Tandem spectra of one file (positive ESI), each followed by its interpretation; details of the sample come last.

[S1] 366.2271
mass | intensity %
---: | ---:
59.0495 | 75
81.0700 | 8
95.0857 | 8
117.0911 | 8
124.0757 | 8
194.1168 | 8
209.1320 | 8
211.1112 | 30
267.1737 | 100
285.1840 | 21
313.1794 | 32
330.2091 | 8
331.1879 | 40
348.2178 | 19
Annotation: Likely formula C20H28O5 ([M+NH4]+, ion C20H32NO5+). Likely class: Prenol lipids. Retention time: 3.9 min.
Fragment ions: 348.2178: C20H30NO4+ loss of H2O | 313.1794: C20H25O3+ loss of 2 H2O + NH3 | 285.1840: C19H25O2+ loss of CH7NO3 | 267.1737: C19H23O+ loss of CH9NO4 | 194.1168: C11H16NO2+ | 117.0911: C6H13O2+ | 95.0857: C7H11+ | 81.0700: C6H9+ | 59.0495: C3H7O+

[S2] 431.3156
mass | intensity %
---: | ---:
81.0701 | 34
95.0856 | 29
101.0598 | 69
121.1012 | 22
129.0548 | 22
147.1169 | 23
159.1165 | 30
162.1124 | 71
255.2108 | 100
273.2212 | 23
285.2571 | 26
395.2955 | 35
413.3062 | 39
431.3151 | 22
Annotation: The ion is C27H43O4+. Retention time: 4.2 min.
Fragment ions: 431.3151: C27H43O4+ (precursor) | 413.3062: C27H41O3+ loss of H2O | 395.2955: C27H39O2+ loss of 2 H2O | 285.2571: C21H33+ | 273.2212: C19H29O+ | 255.2108: C19H27+ | 159.1165: C12H15+ | 147.1169: C11H15+ | 129.0548: C6H9O3+ | 121.1012: C9H13+ | 101.0598: C5H9O2+ | 95.0856: C7H11+ | 81.0701: C6H9+

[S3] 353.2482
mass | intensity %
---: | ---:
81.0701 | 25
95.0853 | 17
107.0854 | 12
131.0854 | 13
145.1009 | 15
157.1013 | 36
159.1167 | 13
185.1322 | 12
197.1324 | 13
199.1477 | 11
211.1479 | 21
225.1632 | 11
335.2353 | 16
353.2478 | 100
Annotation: The ion is C24H33O2+. Possibly formed in the source. Retention time: 4.0 min.
Fragment ions: 353.2478: C24H33O2+ (precursor) | 225.1632: C17H21+ | 211.1479: C16H19+ | 199.1477: C15H19+ | 197.1324: C15H17+ | 185.1322: C14H17+ | 159.1167: C12H15+ | 157.1013: C12H13+ | 145.1009: C11H13+ | 131.0854: C10H11+ | 107.0854: C8H11+ | 95.0853: C7H11+ | 81.0701: C6H9+

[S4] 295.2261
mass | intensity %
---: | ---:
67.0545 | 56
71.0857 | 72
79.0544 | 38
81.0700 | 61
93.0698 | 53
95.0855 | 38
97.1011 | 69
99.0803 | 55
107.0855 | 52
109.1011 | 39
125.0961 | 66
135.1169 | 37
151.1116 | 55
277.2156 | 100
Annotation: Likely formula C18H30O3 ([M+H]+, ion C18H31O3+). Likely class: Fatty Acyls. Retention time: 3.8 min.
Fragment ions: 277.2156: C18H29O2+ loss of H2O | 151.1116: C10H15O+ | 135.1169: C10H15+ | 125.0961: C8H13O+ | 109.1011: C8H13+ | 107.0855: C8H11+ | 99.0803: C6H11O+ | 97.1011: C7H13+ | 95.0855: C7H11+ | 93.0698: C7H9+ | 81.0700: C6H9+ | 79.0544: C6H7+ | 71.0857: C5H11+ | 67.0545: C5H7+

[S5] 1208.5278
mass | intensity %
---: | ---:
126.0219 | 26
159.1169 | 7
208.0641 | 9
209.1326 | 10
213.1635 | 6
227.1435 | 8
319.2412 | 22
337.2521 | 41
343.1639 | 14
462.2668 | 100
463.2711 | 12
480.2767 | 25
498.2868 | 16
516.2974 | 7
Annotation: Unknown. Retention time: 3.9 min.

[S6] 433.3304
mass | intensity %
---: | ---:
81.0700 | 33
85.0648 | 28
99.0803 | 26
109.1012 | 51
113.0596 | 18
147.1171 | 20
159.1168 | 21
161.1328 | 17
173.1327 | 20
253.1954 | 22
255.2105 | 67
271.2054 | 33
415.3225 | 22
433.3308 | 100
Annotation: The ion is C27H45O4+. Retention time: 3.8 min.
Fragment ions: 433.3308: C27H45O4+ (precursor) | 271.2054: C19H27O+ | 255.2105: C19H27+ | 173.1327: C13H17+ | 161.1328: C12H17+ | 159.1168: C12H15+ | 147.1171: C11H15+ | 113.0596: C6H9O2+ | 109.1012: C8H13+ | 99.0803: C6H11O+ | 85.0648: C5H9O+ | 81.0700: C6H9+

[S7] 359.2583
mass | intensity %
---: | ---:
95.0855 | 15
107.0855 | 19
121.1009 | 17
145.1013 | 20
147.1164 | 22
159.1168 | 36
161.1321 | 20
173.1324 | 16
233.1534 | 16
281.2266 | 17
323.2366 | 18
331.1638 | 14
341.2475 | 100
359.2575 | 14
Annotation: The ion is C23H35O3+. Retention time: 4.2 min.
Fragment ions: 359.2575: C23H35O3+ (precursor) | 341.2475: C23H33O2+ loss of H2O | 323.2366: C23H31O+ loss of 2 H2O | 281.2266: C21H29+ loss of C2H6O3 | 233.1534: C15H21O2+ | 173.1324: C13H17+ | 161.1321: C12H17+ | 159.1168: C12H15+ | 147.1164: C11H15+ | 145.1013: C11H13+ | 121.1009: C9H13+ | 107.0855: C8H11+ | 95.0855: C7H11+
Candidates for C23H34O3 [M+H]+, with the chance of each: CC12CCC(O)CC1=CCC1C2CCC2(C)C(C3COC(=O)C3)CCC12, p=0.24 | CC12CCC(O)CC1CCC1C2CCC23CC4COC4C(=O)C2CCC13, p=0.07 | CC12CCC(O)CC1=CCC1C2CCC2(C)C(C3CCC(=O)O3)CCC12, p=0.04 | something else, p=0.65

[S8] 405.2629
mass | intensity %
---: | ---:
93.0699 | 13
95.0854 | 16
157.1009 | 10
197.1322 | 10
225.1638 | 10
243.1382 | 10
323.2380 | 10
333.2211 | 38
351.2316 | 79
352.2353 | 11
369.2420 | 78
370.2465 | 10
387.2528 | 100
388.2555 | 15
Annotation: The ion is C24H37O5+. Possibly formed in the source. Retention time: 4.4 min.
Fragment ions: 387.2528: C24H35O4+ loss of H2O | 369.2420: C24H33O3+ loss of 2 H2O | 351.2316: C24H31O2+ loss of 3 H2O | 333.2211: C24H29O+ loss of H8O4 | 323.2380: C23H31O+ loss of CH6O4 | 243.1382: C16H19O2+ | 225.1638: C17H21+ | 197.1322: C15H17+ | 157.1009: C12H13+ | 95.0854: C7H11+ | 93.0699: C7H9+

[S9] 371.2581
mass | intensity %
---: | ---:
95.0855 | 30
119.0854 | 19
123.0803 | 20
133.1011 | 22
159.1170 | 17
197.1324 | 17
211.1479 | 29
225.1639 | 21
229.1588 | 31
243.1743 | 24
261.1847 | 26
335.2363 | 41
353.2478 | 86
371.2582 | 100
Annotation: The ion is C24H35O3+. Retention time: 4.1 min.
Fragment ions: 371.2582: C24H35O3+ (precursor) | 353.2478: C24H33O2+ loss of H2O | 335.2363: C24H31O+ loss of 2 H2O | 261.1847: C17H25O2+ | 243.1743: C17H23O+ | 229.1588: C16H21O+ | 225.1639: C17H21+ | 211.1479: C16H19+ | 197.1324: C15H17+ | 159.1170: C12H15+ | 133.1011: C10H13+ | 123.0803: C8H11O+ | 119.0854: C9H11+ | 95.0855: C7H11+

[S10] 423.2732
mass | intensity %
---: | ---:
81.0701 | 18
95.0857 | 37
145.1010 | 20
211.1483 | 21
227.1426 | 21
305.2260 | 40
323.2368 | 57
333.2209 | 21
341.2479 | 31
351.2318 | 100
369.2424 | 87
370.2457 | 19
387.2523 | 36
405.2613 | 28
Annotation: The ion is C24H39O6+. Likely class: Steroids and steroid derivatives. Retention time: 3.8 min.
Fragment ions: 387.2523: C24H35O4+ loss of 2 H2O | 369.2424: C24H33O3+ loss of 3 H2O | 351.2318: C24H31O2+ loss of H8O4 | 341.2479: C23H33O2+ loss of CH6O4 | 333.2209: C24H29O+ loss of H10O5 | 323.2368: C23H31O+ | 305.2260: C23H29+ | 227.1426: C16H19O+ | 211.1483: C16H19+ | 145.1010: C11H13+ | 95.0857: C7H11+ | 81.0701: C6H9+

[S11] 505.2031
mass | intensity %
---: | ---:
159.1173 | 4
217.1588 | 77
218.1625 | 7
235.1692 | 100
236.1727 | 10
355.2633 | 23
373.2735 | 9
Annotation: Not annotated. Retention time: 4.3 min.

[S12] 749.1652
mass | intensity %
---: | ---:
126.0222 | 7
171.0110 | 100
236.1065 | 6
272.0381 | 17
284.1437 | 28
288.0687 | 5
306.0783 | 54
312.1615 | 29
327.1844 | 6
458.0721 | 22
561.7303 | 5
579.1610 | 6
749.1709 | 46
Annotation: C37H36N2O9S3, seen as [M+H]+. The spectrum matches Acid Blue 9, CCN(Cc1cccc(S(=O)(=O)[O-])c1)c1ccc(C(=C2C=CC(=[N+](CC)Cc3cccc(S(=O)(=O)O)c3)C=C2)c2ccccc2S(=O)(=O)O)cc1 (MSI level 2). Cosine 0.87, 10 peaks. Retention time: 4.1 min.
Fragment ions: 749.1709: C37H37N2O9S3+ (precursor) | 458.0721: C22H20NO6S2+ | 288.0687: C15H14NO3S+ | 284.1437: C21H18N+ | 272.0381: C14H10NO3S+ | 236.1065: C16H14NO+ | 171.0110: C7H7O3S+

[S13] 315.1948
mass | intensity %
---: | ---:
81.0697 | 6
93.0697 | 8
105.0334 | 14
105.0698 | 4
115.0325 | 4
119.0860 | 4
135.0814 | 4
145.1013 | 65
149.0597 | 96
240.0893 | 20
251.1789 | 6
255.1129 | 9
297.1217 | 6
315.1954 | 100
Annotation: The ion is C20H27O3+. Retention time: 4.0 min.
Fragment ions: 315.1954: C20H27O3+ (precursor) | 251.1789: C19H23+ loss of CH2O2 + H2O | 149.0597: C9H9O2+ | 145.1013: C11H13+ | 135.0814: C9H11O+ | 119.0860: C9H11+ | 105.0698: C8H9+ | 105.0334: C7H5O+ | 93.0697: C7H9+ | 81.0697: C6H9+

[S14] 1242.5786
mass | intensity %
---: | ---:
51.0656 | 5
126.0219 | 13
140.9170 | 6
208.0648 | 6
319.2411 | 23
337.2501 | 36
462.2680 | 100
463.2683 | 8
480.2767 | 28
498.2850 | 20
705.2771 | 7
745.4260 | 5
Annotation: No annotation. Retention time: 3.8 min.

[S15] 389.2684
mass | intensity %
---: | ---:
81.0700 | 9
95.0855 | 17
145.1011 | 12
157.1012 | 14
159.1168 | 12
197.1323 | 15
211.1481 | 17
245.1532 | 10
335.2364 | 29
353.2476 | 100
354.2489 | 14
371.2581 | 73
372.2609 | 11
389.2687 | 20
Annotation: The ion is C24H37O4+. Retention time: 4.0 min.
Fragment ions: 389.2687: C24H37O4+ (precursor) | 371.2581: C24H35O3+ loss of H2O | 353.2476: C24H33O2+ loss of 2 H2O | 335.2364: C24H31O+ loss of 3 H2O | 245.1532: C16H21O2+ | 211.1481: C16H19+ | 197.1323: C15H17+ | 159.1168: C12H15+ | 157.1012: C12H13+ | 145.1011: C11H13+ | 95.0855: C7H11+ | 81.0700: C6H9+

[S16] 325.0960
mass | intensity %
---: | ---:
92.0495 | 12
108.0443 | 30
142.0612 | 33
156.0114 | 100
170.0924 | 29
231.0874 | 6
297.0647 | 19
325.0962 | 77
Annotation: Level 3: related to the [M+H]+ ion of sulfacytine, CCn1ccc(NS(=O)(=O)c2ccc(N)cc2)nc1=O, with +CH2O (+30.0106 Da). Likely C13H16N4O4S, observed as [M+H]+. The scaffold is a hypothesis. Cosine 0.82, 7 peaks. Retention time: 4.1 min.
Fragment ions: 325.0962: C13H17N4O4S+ (precursor) | 170.0924: C7H12N3O2+ | 156.0114: C6H6NO2S+ | 142.0612: C5H8N3O2+ | 108.0443: C6H6NO+ | 92.0495: C6H6N+

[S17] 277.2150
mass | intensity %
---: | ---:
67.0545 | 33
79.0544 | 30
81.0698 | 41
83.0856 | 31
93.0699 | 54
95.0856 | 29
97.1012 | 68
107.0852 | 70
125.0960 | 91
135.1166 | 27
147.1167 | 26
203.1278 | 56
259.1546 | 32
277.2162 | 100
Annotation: The ion is C18H29O2+. Retention time: 3.8 min.
Fragment ions: 277.2162: C18H29O2+ (precursor) | 147.1167: C11H15+ | 135.1166: C10H15+ | 125.0960: C8H13O+ | 107.0852: C8H11+ | 97.1012: C7H13+ | 95.0856: C7H11+ | 93.0699: C7H9+ | 83.0856: C6H11+ | 81.0698: C6H9+ | 79.0544: C6H7+ | 67.0545: C5H7+

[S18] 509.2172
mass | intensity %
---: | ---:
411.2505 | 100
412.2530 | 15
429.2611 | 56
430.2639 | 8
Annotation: Likely formula C24H38O8S ([M+Na]+, ion C24H38NaO8S+). Retention time: 4.2 min.
Fragment ions: 429.2611: C24H38NaO5+ loss of SO3 | 411.2505: C24H36NaO4+ loss of H2O4S
Candidates for C24H38O8S [M+Na]+, with the chance of each: CC(CCC(=O)O)C1CCC2C3C(O)CC4CC(OS(=O)(=O)O)CCC4(C)C3CC(=O)C12C (in silico), p=0.13 | CC(CCC(=O)O)C1CCC2C3C(OS(=O)(=O)O)CC4CC(=O)CCC4(C)C3CC(O)C12C, p=0.13 | CC(CCC(=O)O)C1CCC2C3C(=O)CC4CC(O)CCC4(C)C3CC(OS(=O)(=O)O)C12C (in silico), p=0.03 | something else, p=0.71

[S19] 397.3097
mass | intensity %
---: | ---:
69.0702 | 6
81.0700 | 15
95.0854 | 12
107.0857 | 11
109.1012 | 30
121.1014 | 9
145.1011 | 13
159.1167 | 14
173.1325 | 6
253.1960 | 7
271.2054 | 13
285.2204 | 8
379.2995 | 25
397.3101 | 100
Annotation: The ion is C27H41O2+. Likely class: Steroids and steroid derivatives. Retention time: 4.4 min.
Fragment ions: 397.3101: C27H41O2+ (precursor) | 379.2995: C27H39O+ loss of H2O | 285.2204: C20H29O+ | 271.2054: C19H27O+ | 253.1960: C19H25+ | 173.1325: C13H17+ | 159.1167: C12H15+ | 145.1011: C11H13+ | 121.1014: C9H13+ | 109.1012: C8H13+ | 107.0857: C8H11+ | 95.0854: C7H11+ | 81.0700: C6H9+ | 69.0702: C5H9+

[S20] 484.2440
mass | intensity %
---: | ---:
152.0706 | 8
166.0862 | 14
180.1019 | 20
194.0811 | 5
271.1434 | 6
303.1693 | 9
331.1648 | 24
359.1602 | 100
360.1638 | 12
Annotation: Likely formula C26H33N3O6 ([M+H]+, ion C26H34N3O6+). Retention time: 4.2 min.
Fragment ions: 359.1602: C19H23N2O5+ | 331.1648: C18H23N2O4+ | 303.1693: C17H23N2O3+ | 271.1434: C16H19N2O2+ | 194.0811: C10H12NO3+ | 180.1019: C10H14NO2+ | 166.0862: C9H12NO2+ | 152.0706: C8H10NO2+

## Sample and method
Organism: Mus musculus
Instrument: Q Exactive
Preparation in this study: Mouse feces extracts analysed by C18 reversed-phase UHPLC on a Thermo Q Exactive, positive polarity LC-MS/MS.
Medium: high-fat diet
Material: feces
Title: SEED - Fpr1
Repository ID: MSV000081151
